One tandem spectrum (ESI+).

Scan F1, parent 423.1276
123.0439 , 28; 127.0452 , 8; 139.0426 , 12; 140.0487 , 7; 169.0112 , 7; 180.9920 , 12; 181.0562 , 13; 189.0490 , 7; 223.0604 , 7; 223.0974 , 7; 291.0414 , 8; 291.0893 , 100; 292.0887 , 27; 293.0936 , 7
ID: Likely formula C20H22O10 ([M+H]+, ion C20H23O10+). tR 2.0 min.
Candidates for C20H22O10 [M+H]+, with the chance of each: 0.21 Oc1ccc(C2Oc3cc(OC4OCC(O)C(O)C4O)cc(O)c3CC2O)cc1O | 0.06 OCC1OC(Oc2cc(O)c3c(c2)OC(c2ccc(O)c(O)c2)C(O)C3)C(O)C1O | 0.73 something else
Peak formulas, by exact mass: 291.0893: C15H15O6+ | 223.0974: C12H15O4+ | 223.0604: C11H11O5+ | 123.0439: C7H7O2+

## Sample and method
Source: Homo sapiens
MS platform: maXis
Study design: Skin swabs from human donor bodies decomposing outdoors at three facilities across seasons were profiled by untargeted LC-MS/MS. The study links metabolite changes during decomposition with microbial communities and aims to support postmortem interval prediction.
Treatment: decomposition of donor body outdoors
Clinical group: deceased
Extract: 80% methanol
Material: skin swab
Method: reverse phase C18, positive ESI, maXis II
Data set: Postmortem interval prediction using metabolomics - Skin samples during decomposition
